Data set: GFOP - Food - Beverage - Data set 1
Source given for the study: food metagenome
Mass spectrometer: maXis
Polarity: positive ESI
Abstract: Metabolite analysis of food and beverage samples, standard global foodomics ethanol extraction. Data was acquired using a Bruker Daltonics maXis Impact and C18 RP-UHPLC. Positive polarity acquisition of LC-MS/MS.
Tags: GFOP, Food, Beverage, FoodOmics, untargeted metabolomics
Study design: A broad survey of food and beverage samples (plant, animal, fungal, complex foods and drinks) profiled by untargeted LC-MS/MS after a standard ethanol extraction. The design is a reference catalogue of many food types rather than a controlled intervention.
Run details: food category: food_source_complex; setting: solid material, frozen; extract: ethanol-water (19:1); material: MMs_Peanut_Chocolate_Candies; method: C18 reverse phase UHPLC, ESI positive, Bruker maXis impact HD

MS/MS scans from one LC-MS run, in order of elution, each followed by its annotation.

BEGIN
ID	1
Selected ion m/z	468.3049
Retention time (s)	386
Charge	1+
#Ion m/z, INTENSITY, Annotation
86.095, 4, C5H12N+
104.104, 22, 
124.998, 9, C2H6O4P+
184.070, 100, C5H15NO4P+
185.073, 9, 
258.108, 3, C8H21NO6P+
285.240, 7, C17H33O3+
450.291, 3, C22H45NO6P+ (H2O lost)
468.305, 16, precursor
END
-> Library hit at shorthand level: LPC 14:0 | C22H46NO7P | [M+H]+. (lysophosphatidylcholine)

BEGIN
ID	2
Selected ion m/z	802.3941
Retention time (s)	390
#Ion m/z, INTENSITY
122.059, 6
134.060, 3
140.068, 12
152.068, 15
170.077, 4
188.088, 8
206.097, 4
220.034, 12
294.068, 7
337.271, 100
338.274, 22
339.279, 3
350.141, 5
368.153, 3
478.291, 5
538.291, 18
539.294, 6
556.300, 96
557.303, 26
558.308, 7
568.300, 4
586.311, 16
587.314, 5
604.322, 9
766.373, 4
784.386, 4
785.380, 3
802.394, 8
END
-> Unknown.

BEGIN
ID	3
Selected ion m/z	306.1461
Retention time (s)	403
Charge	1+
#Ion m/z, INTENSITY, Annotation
79.053, 6, C6H7+
91.050, 8, 
103.052, 25, 
105.070, 7, C8H9+
107.047, 14, 
127.041, 5, 
131.047, 14, C9H7O+
143.072, 8, 
155.070, 6, 
156.077, 40, 
157.086, 100, C11H11N+•
158.094, 59, C11H12N+
159.092, 7, 
163.073, 5, C10H11O2+
168.080, 7, C12H10N+
169.085, 13, 
170.094, 31, 
182.094, 18, C13H12N+
197.080, 5, 
214.084, 13, C13H12NO2+ (C7H8 lost)
215.090, 5, 
245.117, 9, 
260.140, 47, C19H18N+ (CH2O2 lost)
261.141, 13, 
306.147, 55, precursor
END
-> C20H20NO2+; most likely C20H19NO2 as [M+H]+. No structure assigned.
Ranked candidates for C20H19NO2 [M+H]+: 2-(2-methyl-5-phenylpyrrol-1-yl)-3-phenylpropanoic acid, Cc1ccc(-c2ccccc2)n1C(Cc1ccccc1)C(=O)O, p=0.45; not listed, p=0.55

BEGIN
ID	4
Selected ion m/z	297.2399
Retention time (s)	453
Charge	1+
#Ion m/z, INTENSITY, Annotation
67.054, 12, C5H7+
71.086, 11, C5H11+
79.052, 17, C6H7+
81.069, 33, C6H9+
91.052, 19, 
93.069, 31, C7H9+
95.084, 44, C7H11+
97.100, 12, C7H13+
99.079, 20, C6H11O+
105.068, 28, C8H9+
107.084, 35, C8H11+
109.098, 14, 
111.078, 14, 
119.083, 18, 
121.098, 14, 
123.117, 12, C9H15+
125.093, 10, 
131.085, 8, C10H11+
135.114, 18, 
145.100, 15, C11H13+
147.114, 100, C11H15+
153.126, 13, C10H17O+
161.129, 13, 
163.110, 11, C11H15O+
163.146, 12, C12H19+
165.125, 17, C11H17O+
243.208, 11, C18H27+ (3 H2O lost)
261.217, 9, 
END
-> Composition C18H33O3+; not identified further.

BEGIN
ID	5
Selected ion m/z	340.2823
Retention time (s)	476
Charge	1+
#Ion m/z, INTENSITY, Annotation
69.066, 4, 
81.068, 7, 
83.086, 5, 
95.084, 12, C7H11+
97.099, 10, C7H13+
107.083, 7, 
109.099, 16, C8H13+
119.082, 7, 
123.111, 5, 
133.098, 7, 
135.116, 4, C10H15+
137.091, 8, 
142.157, 52, C9H20N+
147.115, 8, C11H15+
154.121, 28, C9H16NO+
156.174, 6, C10H22N+
161.130, 6, C12H17+
172.132, 18, C9H18NO2+
182.189, 4, 
201.005, 4, 
245.225, 5, C18H29+ (C2H9NO3 lost)
263.233, 10, C18H31O+ (C2H7NO2 lost)
280.260, 65, C18H34NO+ (C2H4O2 lost)
281.265, 13, 
298.271, 100, C18H36NO2+ (C2H2O lost)
299.275, 16, 
322.273, 6, 
340.281, 41, precursor
END
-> C20H38NO3+; most likely C20H37NO3 as [M+H]+. No structure assigned.

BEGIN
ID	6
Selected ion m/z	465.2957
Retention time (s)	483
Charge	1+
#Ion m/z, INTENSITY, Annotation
83.086, 4, 
93.069, 5, C7H9+
95.084, 7, C7H11+
97.100, 7, C7H13+
98.981, 47, 
107.086, 4, 
111.116, 5, C8H15+
127.014, 27, C2H8O4P+
135.115, 7, C10H15+
149.129, 6, 
155.008, 67, C3H8O5P+
183.039, 57, 
184.042, 7, 
201.048, 16, 
247.233, 5, 
265.249, 5, C18H33O+
339.288, 100, C21H39O3+
340.292, 54, 
341.284, 4, 
463.218, 6, 
END
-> C23H46O7P+; most likely C23H45O7P as [M+H]+. No structure assigned. Class: Glycerophospholipids.
Ranked candidates for C23H45O7P [M+H]+: CCCCCCCCC=CCCCCCCCC(=O)OCC(O)COP(=O)(O)OCC, p=0.48; CCCCCCCCC=CCCCCCCCC(=O)OCC(O)COP(=O)(OC)OC, p=0.19; not listed, p=0.33

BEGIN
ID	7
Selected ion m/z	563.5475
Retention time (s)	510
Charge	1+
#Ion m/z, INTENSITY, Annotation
83.084, 12, C6H11+
100.075, 6, C5H10NO+
111.078, 7, C7H11O+
111.116, 7, C8H15+
114.090, 9, C6H12NO+
121.099, 5, C9H13+
123.113, 12, 
128.104, 10, 
135.112, 9, C5H15N2O2+
137.132, 5, C10H17+
139.109, 7, 
142.122, 6, C8H16NO+
149.131, 5, C11H17+
151.142, 5, 
153.125, 5, 
156.136, 8, 
163.147, 5, C12H19+
198.188, 7, 
212.202, 5, 
247.238, 32, C18H31+
265.249, 28, C18H33O+
266.255, 7, 
282.277, 100, C18H36NO+
283.283, 24, 
310.312, 5, 
311.295, 17, 
365.098, 5, 
368.349, 58, C23H46NO2+
END
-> Composition C36H71N2O2+; not identified further. Class: Fatty Acyls.

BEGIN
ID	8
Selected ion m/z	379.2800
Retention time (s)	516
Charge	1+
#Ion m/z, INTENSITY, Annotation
121.062, 18, C6H10NaO+
339.221, 7, 
340.218, 5, 
379.278, 100, precursor
END
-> [M+Na]+ of MG 18:1, C21H40O4. Another ion of the same compound would help confirm this.

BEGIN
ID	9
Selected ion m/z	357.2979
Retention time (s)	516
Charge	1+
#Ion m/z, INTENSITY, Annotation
79.053, 9, 
81.069, 31, C6H9+
83.084, 22, C6H11+
93.069, 23, C7H9+
95.084, 45, C7H11+
97.062, 16, 
97.100, 39, C7H13+
107.084, 32, C8H11+
109.099, 36, 
111.078, 9, 
111.116, 15, C8H15+
121.099, 100, C9H13+
123.113, 18, 
127.039, 7, 
135.114, 97, 
137.131, 14, C10H17+
139.107, 7, 
149.130, 42, 
151.146, 9, C11H19+
163.146, 26, C12H19+
177.158, 12, 
195.173, 6, 
205.192, 9, 
247.240, 66, C18H31+
248.244, 9, 
265.250, 74, C18H33O+ (C3H8O3 lost)
266.254, 9, 
339.286, 40, C21H39O3+ (H2O lost)
END
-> [M+H]+ of MG 18:1, C21H40O4; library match, given at the level the spectrum supports. Compound class: monoacylglycerol.

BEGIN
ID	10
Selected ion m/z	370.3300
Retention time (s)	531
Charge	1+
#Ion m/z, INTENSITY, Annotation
86.095, 90, C5H12N+
87.099, 5, 
95.083, 13, 
97.100, 3, C7H13+
109.099, 4, 
123.117, 3, 
132.099, 100, 
133.103, 8, 
368.420, 3, 
END
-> C22H43NO3, seen as [M+H]+. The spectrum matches Leu-C16:0, CCCCCCCCCCCCCCCC(=O)NC(CC(C)C)C(=O)O (MSI level 2). Chain, branch and double-bond positions are not determined.

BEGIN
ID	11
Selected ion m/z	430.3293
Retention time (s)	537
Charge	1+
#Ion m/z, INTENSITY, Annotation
103.052, 3, 
120.079, 100, C8H10N+
121.083, 11, 
131.048, 4, 
149.057, 6, 
149.105, 4, 
166.084, 40, C9H12NO2+
167.086, 4, 
END
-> C27H44NO3+; most likely C27H43NO3 as [M+H]+. No structure assigned. Class: Carboxylic acids and derivatives.

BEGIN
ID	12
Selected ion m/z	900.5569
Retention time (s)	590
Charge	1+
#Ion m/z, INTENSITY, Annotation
135.115, 3, 
152.068, 2, 
175.150, 4, 
188.089, 9, C8H14NO4+
206.098, 4, 
220.034, 8, C7H11NO5P+
250.047, 2, 
261.218, 3, 
263.234, 3, 
268.054, 2, 
283.016, 3, 
286.066, 6, C8H17NO8P+
304.077, 7, 
335.263, 3, 
365.104, 22, 
366.105, 3, 
597.485, 100, C39H65O4+
598.491, 44, 
599.493, 10, 
816.511, 7, C46H75NO9P+ (CH8O4 lost)
882.545, 4, C47H81NO12P+ (H2O lost)
900.552, 4, precursor
END
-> C47H83NO13P+; most likely C47H82NO13P as [M+H]+. No structure assigned. Class: Glycerophospholipids.

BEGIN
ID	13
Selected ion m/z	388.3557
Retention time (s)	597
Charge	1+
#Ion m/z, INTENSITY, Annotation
85.100, 3, C6H13+
103.053, 5, C8H7+
105.068, 100, C8H9+
106.071, 8, 
122.095, 21, C8H12N+
284.292, 6, C18H38NO+
388.355, 47, precursor
END
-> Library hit: CCCCCCCCCCCCCCCCCC(=O)NCCc1ccccc1; C26H45NO; [M+H]+. Chain isomers are possible.

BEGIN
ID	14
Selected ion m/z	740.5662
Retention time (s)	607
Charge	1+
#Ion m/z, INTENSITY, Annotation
95.084, 2, 
107.084, 2, 
109.101, 2, 
121.099, 5, C9H13+
135.114, 3, 
149.134, 3, 
163.145, 2, 
260.237, 9, 
261.220, 4, 
262.253, 8, 
263.236, 6, 
280.260, 2, 
304.261, 3, 
306.279, 5, 
308.295, 4, 
335.258, 3, 
337.271, 3, 
365.102, 6, 
542.485, 2, 
560.502, 2, 
561.502, 2, 
597.486, 100, C39H65O4+
598.490, 49, 
599.495, 10, 
600.507, 2, 
738.551, 4, 
END
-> Composition C42H78NO9+; not identified further.

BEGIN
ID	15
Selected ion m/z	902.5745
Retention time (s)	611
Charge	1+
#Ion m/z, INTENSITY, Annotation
188.090, 5, C8H14NO4+
206.102, 2, 
220.036, 7, 
263.234, 5, C18H31O+
268.056, 2, 
286.067, 2, 
304.078, 3, 
365.104, 3, 
599.502, 100, C39H67O4+
600.505, 41, 
601.508, 10, 
602.510, 2, 
818.530, 5, 
819.534, 3, 
902.565, 2, precursor
END
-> C47H85NO13P+; most likely C47H84NO13P as [M+H]+. No structure assigned. Class: Glycerophospholipids.
Ranked candidates for C47H84NO13P [M+H]+: CCCCCC=CCC=CCCCCCCCC(=O)OCC(COP(=O)(O)OCCNCC1(O)OCC(O)C(O)C1O)OC(=O)CCCCCCCC=CCC=CCCCCC (in silico), p=0.22; not listed, p=0.78

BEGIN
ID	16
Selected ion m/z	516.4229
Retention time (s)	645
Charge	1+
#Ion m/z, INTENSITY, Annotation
95.083, 8, 
109.100, 12, C8H13+
127.109, 36, 
128.113, 4, 
155.142, 30, C10H19O+
327.252, 65, C19H35O4+
328.255, 7, 
349.237, 7, 
355.283, 100, C21H39O4+
356.288, 19, 
377.264, 20, 
END
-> C29H58NO6+; most likely C29H54O6 as [M+NH4]+. No structure assigned. Class: Glycerolipids.

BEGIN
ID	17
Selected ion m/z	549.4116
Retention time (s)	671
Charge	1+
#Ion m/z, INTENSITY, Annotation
81.067, 2, 
85.099, 2, C6H13+
95.082, 2, 
109.099, 1, 
127.109, 13, C8H15O+
137.131, 1, C10H17+
155.142, 13, C10H19O+
156.145, 1, 
183.174, 2, C12H23O+
299.215, 1, C15H32NaO4+
327.253, 7, 
328.257, 4, 
349.233, 3, C19H34NaO4+
355.282, 23, C21H39O4+
356.284, 5, 
357.289, 1, 
365.105, 3, 
377.267, 9, 
378.268, 4, 
383.314, 27, C23H43O4+
384.317, 6, 
385.318, 2, 
405.293, 11, C23H42NaO4+
406.300, 4, 
411.343, 5, 
433.333, 2, 
549.411, 100, precursor
END
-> C31H58NaO6+; most likely C31H58O6 as [M+Na]+. No structure assigned. Class: Glycerolipids.

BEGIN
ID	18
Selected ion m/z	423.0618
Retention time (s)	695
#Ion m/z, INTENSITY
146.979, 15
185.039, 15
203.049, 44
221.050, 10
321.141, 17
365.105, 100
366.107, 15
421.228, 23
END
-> Unassigned.

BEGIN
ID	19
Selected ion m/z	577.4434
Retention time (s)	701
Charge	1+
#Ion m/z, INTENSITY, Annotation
85.100, 2, C6H13+
95.083, 1, 
99.077, 1, 
109.099, 1, 
127.109, 5, 
155.142, 5, C10H19O+
156.142, 1, 
183.174, 4, C12H23O+
327.250, 2, C19H35O4+
355.283, 16, C21H39O4+
356.290, 2, 
377.264, 8, C21H38NaO4+
378.268, 3, 
383.315, 12, 
384.316, 5, 
405.299, 7, 
406.305, 1, 
411.345, 11, C25H47O4+
412.350, 3, 
413.353, 1, 
433.327, 4, C25H46NaO4+
434.331, 2, 
439.378, 4, 
440.378, 1, 
461.355, 1, C27H50NaO4+
575.364, 1, 
575.416, 1, 
577.443, 100, precursor
END
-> C33H62NaO6+; most likely C33H62O6 as [M+Na]+. No structure assigned. Class: Glycerolipids.

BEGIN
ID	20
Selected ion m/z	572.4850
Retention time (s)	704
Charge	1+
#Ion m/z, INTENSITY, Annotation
85.099, 11, 
99.079, 17, C6H11O+
155.140, 18, 
183.174, 44, 
299.215, 22, 
327.249, 19, C19H35O4+
355.282, 100, C21H39O4+
356.293, 15, 
365.100, 15, 
377.264, 36, 
383.310, 26, C23H43O4+
411.349, 31, 
433.328, 11, 
439.382, 55, 
440.382, 18, 
461.364, 18, 
END
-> Lipid: TG 30:0 (C33H62O6, [M+NH4]+). Only the total of carbons and double bonds is known.

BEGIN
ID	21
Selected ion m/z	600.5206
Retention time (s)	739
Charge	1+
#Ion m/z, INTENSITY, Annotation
71.085, 3, 
95.084, 7, C7H11+
109.100, 9, C8H13+
127.109, 15, 
155.140, 4, 
183.173, 21, C12H23O+
383.266, 4, 
383.315, 100, C23H43O4+
384.314, 12, 
405.299, 20, 
411.351, 6, 
439.375, 42, C27H51O4+
440.380, 6, 
461.363, 15, 
467.409, 3, 
END
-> C35H70NO6+; most likely C35H66O6 as [M+NH4]+. No structure assigned. Class: Glycerolipids.
